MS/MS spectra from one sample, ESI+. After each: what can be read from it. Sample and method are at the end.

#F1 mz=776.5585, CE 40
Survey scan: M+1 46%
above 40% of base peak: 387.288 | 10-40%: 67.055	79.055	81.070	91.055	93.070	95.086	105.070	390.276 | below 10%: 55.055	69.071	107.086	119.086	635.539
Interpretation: [M+H]+ of PE O-40:7, C45H78NO7P. Retention time: 518 s.
Fragment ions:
m/z 390.276 C20H41NO4P+
m/z 387.288 C25H39O3+
m/z 119.086 C9H11+
m/z 107.086 C8H11+
m/z 105.070 C8H9+
m/z 95.086 C7H11+
m/z 93.070 C7H9+
m/z 91.055 C7H7+
m/z 81.070 C6H9+
m/z 79.055 C6H7+
m/z 69.071 C5H9+
m/z 67.055 C5H7+
m/z 55.055 C4H7+

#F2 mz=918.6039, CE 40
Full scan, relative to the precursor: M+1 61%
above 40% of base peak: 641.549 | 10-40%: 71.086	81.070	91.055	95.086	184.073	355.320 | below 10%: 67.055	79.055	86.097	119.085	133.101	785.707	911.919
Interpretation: Ion formula C48H89NO13P+; adduct and structure open. Class: Glycerophospholipids. Retention time: 466 s.
Fragment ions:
m/z 641.549 C42H73O4+
m/z 355.320 C22H43O3+
m/z 184.073 C5H15NO4P+
m/z 133.101 C10H13+
m/z 119.085 C9H11+
m/z 95.086 C7H11+
m/z 91.055 C7H7+
m/z 81.070 C6H9+
m/z 79.055 C6H7+
m/z 71.086 C5H11+
m/z 67.055 C5H7+

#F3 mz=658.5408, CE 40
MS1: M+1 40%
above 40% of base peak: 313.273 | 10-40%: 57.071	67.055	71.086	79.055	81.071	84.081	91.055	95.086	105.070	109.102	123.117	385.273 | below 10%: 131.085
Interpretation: Likely formula C41H68O5 ([M+NH4]+, ion C41H72NO5+). Class: Glycerolipids. Retention time: 627 s.
Fragment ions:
m/z 385.273 C25H37O3+
m/z 313.273 C19H37O3+
m/z 131.085 C10H11+
m/z 123.117 C9H15+
m/z 109.102 C8H13+
m/z 105.070 C8H9+
m/z 95.086 C7H11+
m/z 91.055 C7H7+
m/z 81.071 C6H9+
m/z 79.055 C6H7+
m/z 71.086 C5H11+
m/z 67.055 C5H7+
m/z 57.071 C4H9+

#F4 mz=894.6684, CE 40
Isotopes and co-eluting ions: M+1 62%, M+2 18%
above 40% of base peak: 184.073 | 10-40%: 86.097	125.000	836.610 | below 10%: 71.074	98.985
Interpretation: No annotation. Retention time: 608 s.

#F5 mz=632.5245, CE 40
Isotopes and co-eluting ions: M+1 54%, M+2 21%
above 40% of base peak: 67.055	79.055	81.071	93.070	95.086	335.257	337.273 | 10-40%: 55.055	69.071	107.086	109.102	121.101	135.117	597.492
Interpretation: Ion formula C39H70NO5+; adduct and structure open. Class: Glycerolipids. Retention time: 487 s.
Fragment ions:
m/z 597.492 C39H65O4+ loss of H2O + NH3
m/z 337.273 C21H37O3+
m/z 135.117 C10H15+
m/z 121.101 C9H13+
m/z 109.102 C8H13+
m/z 107.086 C8H11+
m/z 95.086 C7H11+
m/z 93.070 C7H9+
m/z 81.071 C6H9+
m/z 79.055 C6H7+
m/z 69.071 C5H9+
m/z 67.055 C5H7+
m/z 55.055 C4H7+

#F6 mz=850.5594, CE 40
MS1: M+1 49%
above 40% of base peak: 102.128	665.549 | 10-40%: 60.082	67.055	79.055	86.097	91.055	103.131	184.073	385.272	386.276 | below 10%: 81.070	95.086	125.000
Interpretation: Lipid: PS 41:6 (C47H80NO10P, [M+H]+). Retention time: 464 s.
Fragment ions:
m/z 385.272 C18H42O6P+
m/z 102.128 C6H16N+
m/z 95.086 C7H11+
m/z 91.055 C7H7+
m/z 81.070 C6H9+
m/z 79.055 C6H7+
m/z 67.055 C5H7+

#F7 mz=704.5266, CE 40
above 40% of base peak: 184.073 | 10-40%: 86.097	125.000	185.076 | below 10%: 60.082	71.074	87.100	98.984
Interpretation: Likely formula C38H74NO8P ([M+H]+, ion C38H75NO8P+). Class: Glycerophospholipids. Retention time: 406 s.
Fragment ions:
m/z 184.073 C5H15NO4P+
m/z 125.000 C2H6O4P+
m/z 98.984 H4O4P+
m/z 86.097 C5H12N+
m/z 60.082 C3H10N+

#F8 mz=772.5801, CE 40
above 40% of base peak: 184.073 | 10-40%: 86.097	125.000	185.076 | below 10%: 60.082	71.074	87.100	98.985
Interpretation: Tentative composition C43H83NO8P+. Retention time: 617 s.
Fragment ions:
m/z 184.073 C5H15NO4P+
m/z 125.000 C2H6O4P+
m/z 98.985 H4O4P+
m/z 86.097 C5H12N+
m/z 60.082 C3H10N+

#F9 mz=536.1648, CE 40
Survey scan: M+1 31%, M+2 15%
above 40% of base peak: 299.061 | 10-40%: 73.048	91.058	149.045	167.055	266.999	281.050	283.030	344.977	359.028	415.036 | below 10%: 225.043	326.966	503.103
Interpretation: Not annotated. Retention time: 402 s.

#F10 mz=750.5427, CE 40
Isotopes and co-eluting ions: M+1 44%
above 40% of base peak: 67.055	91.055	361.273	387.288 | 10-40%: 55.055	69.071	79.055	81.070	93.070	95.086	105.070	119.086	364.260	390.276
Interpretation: C43H76NO7P, [M+H]+: PE O-38:6 or an isomer (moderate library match). Belongs to ether phosphatidylethanolamine. Retention time: 521 s.
Fragment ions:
m/z 390.276 C20H41NO4P+
m/z 387.288 C25H39O3+
m/z 364.260 C18H39NO4P+
m/z 361.273 C23H37O3+
m/z 119.086 C9H11+
m/z 105.070 C8H9+
m/z 95.086 C7H11+
m/z 93.070 C7H9+
m/z 91.055 C7H7+
m/z 81.070 C6H9+
m/z 79.055 C6H7+
m/z 67.055 C5H7+

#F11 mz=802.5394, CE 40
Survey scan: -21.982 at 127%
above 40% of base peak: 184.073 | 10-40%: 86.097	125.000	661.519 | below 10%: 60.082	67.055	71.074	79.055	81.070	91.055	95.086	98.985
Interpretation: Ion formula C44H78NNaO8P+; adduct and structure open. Class: Glycerophospholipids. This ion alone may not settle the call. Retention time: 385 s.
Fragment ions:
m/z 661.519 C42H70NaO4+ loss of C2H8NO4P
m/z 91.055 C7H7+
m/z 86.097 C5H12N+
m/z 81.070 C6H9+
m/z 67.055 C5H7+
m/z 60.082 C3H10N+

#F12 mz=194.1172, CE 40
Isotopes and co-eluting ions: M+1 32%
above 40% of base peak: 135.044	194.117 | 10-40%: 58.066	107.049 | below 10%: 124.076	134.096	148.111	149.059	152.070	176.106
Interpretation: No confident match or formula. Retention time: 594 s.

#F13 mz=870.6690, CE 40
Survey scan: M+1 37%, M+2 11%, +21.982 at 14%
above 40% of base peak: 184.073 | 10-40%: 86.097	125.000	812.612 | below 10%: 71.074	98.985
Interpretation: Not annotated. Retention time: 612 s.

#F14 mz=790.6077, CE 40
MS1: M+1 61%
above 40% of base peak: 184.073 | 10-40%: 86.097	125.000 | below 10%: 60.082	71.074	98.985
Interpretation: Ion formula C45H86NNaO6P+; adduct and structure open. This ion alone may not settle the call. Retention time: 620 s.
Fragment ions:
m/z 86.097 C5H12N+
m/z 60.082 C3H10N+

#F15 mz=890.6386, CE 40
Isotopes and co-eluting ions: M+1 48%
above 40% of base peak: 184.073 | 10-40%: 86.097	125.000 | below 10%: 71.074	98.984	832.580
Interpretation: Unknown. Retention time: 391 s.

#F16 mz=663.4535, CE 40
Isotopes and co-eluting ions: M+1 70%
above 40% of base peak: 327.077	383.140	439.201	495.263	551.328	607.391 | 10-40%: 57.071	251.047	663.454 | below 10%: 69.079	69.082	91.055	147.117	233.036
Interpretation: No annotation. Retention time: 536 s.

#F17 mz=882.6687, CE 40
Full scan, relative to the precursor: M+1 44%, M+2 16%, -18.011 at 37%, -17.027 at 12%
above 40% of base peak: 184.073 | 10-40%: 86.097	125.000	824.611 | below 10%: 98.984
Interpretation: No confident match or formula. Retention time: 632 s.

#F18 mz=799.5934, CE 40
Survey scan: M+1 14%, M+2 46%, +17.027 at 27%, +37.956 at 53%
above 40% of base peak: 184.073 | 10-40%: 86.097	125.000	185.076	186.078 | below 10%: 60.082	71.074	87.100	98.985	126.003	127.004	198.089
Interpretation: Ion formula C42H85N2NaO8P+; adduct and structure open. This ion alone may not settle the call. Retention time: 482 s.
Fragment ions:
m/z 86.097 C5H12N+
m/z 60.082 C3H10N+

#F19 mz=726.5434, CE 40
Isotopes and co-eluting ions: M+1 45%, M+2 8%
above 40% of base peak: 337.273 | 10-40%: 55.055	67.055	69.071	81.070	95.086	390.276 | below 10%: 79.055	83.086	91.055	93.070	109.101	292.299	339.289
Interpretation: Ion formula C41H77NO7P+; adduct and structure open. Class: Glycerophospholipids. Retention time: 543 s.
Fragment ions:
m/z 390.276 C20H41NO4P+
m/z 339.289 C21H39O3+
m/z 337.273 C21H37O3+
m/z 292.299 C20H38N+
m/z 109.101 C8H13+
m/z 95.086 C7H11+
m/z 93.070 C7H9+
m/z 91.055 C7H7+
m/z 83.086 C6H11+
m/z 81.070 C6H9+
m/z 79.055 C6H7+
m/z 69.071 C5H9+
m/z 67.055 C5H7+
m/z 55.055 C4H7+

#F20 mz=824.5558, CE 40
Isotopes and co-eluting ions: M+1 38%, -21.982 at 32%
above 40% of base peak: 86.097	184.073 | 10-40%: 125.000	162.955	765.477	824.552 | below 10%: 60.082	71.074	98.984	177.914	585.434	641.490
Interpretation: Ion formula C47H80NNaO7P+; adduct and structure open. Class: Glycerophospholipids. This ion alone may not settle the call. Retention time: 566 s.
Fragment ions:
m/z 824.552 precursor
m/z 86.097 C5H12N+
m/z 60.082 C3H10N+

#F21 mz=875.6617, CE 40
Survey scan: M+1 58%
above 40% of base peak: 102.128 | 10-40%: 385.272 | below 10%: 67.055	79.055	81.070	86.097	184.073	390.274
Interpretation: Unknown. Retention time: 473 s.

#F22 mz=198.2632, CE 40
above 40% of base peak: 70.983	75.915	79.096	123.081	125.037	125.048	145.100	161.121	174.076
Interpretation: Unknown. Retention time: 545 s.

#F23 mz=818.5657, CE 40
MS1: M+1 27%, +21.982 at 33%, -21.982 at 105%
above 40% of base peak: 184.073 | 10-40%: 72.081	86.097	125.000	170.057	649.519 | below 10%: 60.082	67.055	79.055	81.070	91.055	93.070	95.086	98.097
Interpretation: Ion formula C45H82NNaO8P+; adduct and structure open. Class: Glycerophospholipids. This ion alone may not settle the call. Retention time: 413 s.
Fragment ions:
m/z 98.097 C6H12N+
m/z 95.086 C7H11+
m/z 93.070 C7H9+
m/z 91.055 C7H7+
m/z 86.097 C5H12N+
m/z 81.070 C6H9+
m/z 79.055 C6H7+
m/z 72.081 C4H10N+
m/z 67.055 C5H7+
m/z 60.082 C3H10N+

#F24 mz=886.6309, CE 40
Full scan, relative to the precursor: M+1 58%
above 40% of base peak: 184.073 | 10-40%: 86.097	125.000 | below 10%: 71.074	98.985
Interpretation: Level 3: PC 44:8 | C52H88NO8P | [M+H]+. Retention time: 533 s.
Fragment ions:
m/z 184.073 C5H15NO4P+
m/z 125.000 C2H6O4P+
m/z 86.097 C5H12N+

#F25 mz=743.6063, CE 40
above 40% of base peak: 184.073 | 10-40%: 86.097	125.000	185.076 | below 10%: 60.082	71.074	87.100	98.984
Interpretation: [M+H]+ of SM 37:2;O2, C42H83N2O6P. Retention time: 485 s.
Fragment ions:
m/z 184.073 C5H15NO4P+
m/z 125.000 C2H6O4P+
m/z 86.097 C5H12N+
m/z 60.082 C3H10N+

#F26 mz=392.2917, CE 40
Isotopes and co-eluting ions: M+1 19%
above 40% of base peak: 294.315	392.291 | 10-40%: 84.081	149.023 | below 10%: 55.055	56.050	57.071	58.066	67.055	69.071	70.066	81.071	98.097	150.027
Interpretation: Ion formula C20H43NO4P+; adduct and structure open. Retention time: 616 s.
Fragment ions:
m/z 392.291 precursor
m/z 294.315 C20H40N+ loss of H3PO4
m/z 98.097 C6H12N+
m/z 84.081 C5H10N+
m/z 81.071 C6H9+
m/z 70.066 C4H8N+
m/z 69.071 C5H9+
m/z 67.055 C5H7+
m/z 58.066 C3H8N+
m/z 57.071 C4H9+
m/z 56.050 C3H6N+
m/z 55.055 C4H7+

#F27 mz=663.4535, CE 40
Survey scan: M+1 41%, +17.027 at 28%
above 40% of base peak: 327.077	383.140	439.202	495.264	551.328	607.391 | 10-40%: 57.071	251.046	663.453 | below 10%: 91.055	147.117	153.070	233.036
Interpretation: No annotation. Retention time: 569 s.

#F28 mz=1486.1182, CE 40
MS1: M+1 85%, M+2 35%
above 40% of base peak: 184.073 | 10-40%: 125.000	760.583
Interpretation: Unassigned. Retention time: 537 s.

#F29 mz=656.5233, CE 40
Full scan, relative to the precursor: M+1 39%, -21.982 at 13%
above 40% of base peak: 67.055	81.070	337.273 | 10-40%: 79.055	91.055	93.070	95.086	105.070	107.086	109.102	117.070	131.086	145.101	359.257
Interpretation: Likely formula C41H66O5 ([M+NH4]+, ion C41H70NO5+). Class: Glycerolipids. Retention time: 463 s.
Fragment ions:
m/z 359.257 C23H35O3+
m/z 337.273 C21H37O3+
m/z 145.101 C11H13+
m/z 131.086 C10H11+
m/z 117.070 C9H9+
m/z 109.102 C8H13+
m/z 107.086 C8H11+
m/z 105.070 C8H9+
m/z 95.086 C7H11+
m/z 93.070 C7H9+
m/z 91.055 C7H7+
m/z 81.070 C6H9+
m/z 79.055 C6H7+
m/z 67.055 C5H7+

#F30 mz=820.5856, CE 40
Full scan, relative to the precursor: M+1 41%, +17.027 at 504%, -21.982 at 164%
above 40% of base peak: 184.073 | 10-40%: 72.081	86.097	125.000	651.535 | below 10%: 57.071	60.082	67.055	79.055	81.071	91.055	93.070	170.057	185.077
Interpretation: Likely formula C47H82NO8P ([M+H]+, ion C47H83NO8P+). Class: Glycerophospholipids. Retention time: 528 s.
Fragment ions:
m/z 184.073 C5H15NO4P+
m/z 170.057 C4H13NO4P+
m/z 125.000 C2H6O4P+
m/z 91.055 C7H7+
m/z 86.097 C5H12N+
m/z 81.071 C6H9+
m/z 79.055 C6H7+
m/z 72.081 C4H10N+
m/z 67.055 C5H7+
m/z 60.082 C3H10N+
m/z 57.071 C4H9+

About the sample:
Organism or sample type: Mus musculus
Mass spectrometer: Thermo Q Exactive Plus Orbitrap
Run details: treatment: sham surgery (control); time: 2 weeks post-surgery; material: heart; genotype: Fgf21 floxed control (wild type); method: positive ion mode, reversed phase C18
Project: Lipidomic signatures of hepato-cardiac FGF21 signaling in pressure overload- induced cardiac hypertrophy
